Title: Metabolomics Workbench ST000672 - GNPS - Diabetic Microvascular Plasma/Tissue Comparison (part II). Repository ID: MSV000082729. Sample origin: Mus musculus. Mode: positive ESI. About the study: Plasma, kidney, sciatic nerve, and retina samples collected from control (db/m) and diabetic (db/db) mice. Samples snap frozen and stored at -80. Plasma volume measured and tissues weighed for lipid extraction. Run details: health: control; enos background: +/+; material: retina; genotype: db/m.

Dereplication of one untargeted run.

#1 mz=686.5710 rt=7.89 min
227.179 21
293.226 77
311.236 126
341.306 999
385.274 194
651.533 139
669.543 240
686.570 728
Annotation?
Lipid: DG 18:0_22:6 (C43H72O5, [M+NH4]+). Chain lengths come from the fragments; sn-positions and double-bond positions are open.

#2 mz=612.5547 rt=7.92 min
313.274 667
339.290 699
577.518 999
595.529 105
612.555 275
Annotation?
Head-group and chain ions give diacylglycerol: DG 16:0_18:1, C37H70O5, [M+NH4]+. Double-bond positions are not determined.

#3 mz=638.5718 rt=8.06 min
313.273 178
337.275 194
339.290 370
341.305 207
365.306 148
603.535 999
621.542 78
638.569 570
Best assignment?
diacylglycerol; DG 36:2; C39H72O5; [M+NH4]+.

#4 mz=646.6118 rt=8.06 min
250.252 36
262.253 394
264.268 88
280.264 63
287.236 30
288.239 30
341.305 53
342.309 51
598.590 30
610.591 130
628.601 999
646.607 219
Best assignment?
Likely formula C42H79NO3 ([M+H]+, ion C42H80NO3+). Confidence 0.99.

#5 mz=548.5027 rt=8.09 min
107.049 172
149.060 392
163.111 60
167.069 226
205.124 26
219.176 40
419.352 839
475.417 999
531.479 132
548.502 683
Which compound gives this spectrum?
The ion is C35H66NO3+. Confidence 1.00.

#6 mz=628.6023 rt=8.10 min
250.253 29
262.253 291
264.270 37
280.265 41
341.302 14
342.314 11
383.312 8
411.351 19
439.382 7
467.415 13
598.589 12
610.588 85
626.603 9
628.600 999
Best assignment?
The ion is C42H78NO2+. Confidence 1.00.

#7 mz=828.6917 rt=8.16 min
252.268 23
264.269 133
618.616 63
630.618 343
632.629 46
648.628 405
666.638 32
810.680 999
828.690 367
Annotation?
Likely formula C48H93NO9 ([M+H]+, ion C48H94NO9+). Likely class: Sphingolipids. Confidence 1.00.

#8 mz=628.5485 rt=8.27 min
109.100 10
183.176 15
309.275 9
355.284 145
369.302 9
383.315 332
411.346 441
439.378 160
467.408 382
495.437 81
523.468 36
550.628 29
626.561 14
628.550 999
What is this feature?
triacylglycerol; TG 34:0; C37H70O6; [M+NH4]+.

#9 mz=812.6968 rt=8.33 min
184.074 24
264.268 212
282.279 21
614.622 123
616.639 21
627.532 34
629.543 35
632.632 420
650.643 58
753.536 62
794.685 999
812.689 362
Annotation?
The ion is C48H94NO8+. Confidence 1.00.

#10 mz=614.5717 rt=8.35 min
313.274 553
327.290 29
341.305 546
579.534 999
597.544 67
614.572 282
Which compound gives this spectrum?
diacylglycerol; DG 16:0_18:0; C37H72O5; [M+NH4]+.

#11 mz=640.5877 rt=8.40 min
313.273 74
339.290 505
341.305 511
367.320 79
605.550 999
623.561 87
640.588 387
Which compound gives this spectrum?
[M+NH4]+ of DG 18:0_18:1, C39H74O5 (rule-based lipid annotation). Double-bond positions are not determined.

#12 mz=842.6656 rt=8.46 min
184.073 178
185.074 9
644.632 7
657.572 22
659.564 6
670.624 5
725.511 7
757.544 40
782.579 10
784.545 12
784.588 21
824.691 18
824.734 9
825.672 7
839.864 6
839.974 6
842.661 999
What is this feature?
[M+H]+ of PC 40:2, C48H92NO8P (rule-based lipid annotation). Sum composition; the individual chains are not resolved.

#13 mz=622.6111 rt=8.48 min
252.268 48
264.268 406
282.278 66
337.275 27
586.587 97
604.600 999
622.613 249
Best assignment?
Head-group and chain ions give ceramide: Cer 18:1;O2/22:0, C40H79NO3, [M+H]+.

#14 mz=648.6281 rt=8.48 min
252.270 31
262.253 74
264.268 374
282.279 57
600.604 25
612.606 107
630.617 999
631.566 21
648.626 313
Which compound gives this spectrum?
[M+H]+ of Cer 18:1;O2/24:1, C42H81NO3 (rule-based lipid annotation).

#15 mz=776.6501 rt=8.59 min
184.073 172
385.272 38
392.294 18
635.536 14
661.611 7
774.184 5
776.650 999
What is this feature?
[M+H]+ of PC O-36:0, C44H90NO7P (rule-based lipid annotation).

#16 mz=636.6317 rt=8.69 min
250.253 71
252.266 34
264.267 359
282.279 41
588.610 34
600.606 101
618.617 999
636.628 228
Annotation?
ceramide; Cer 18:1;O2/23:0; C41H81NO3; [M+H]+. Double-bond positions are not determined.

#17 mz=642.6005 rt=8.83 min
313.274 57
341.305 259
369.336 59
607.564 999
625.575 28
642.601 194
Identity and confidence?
Level 3: DG 18:0_18:0 | C39H76O5 | [M+NH4]+.

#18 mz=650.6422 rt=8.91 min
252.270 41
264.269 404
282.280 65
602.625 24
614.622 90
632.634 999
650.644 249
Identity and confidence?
Lipid: Cer 18:1;O2/24:0 (C42H83NO3, [M+H]+).
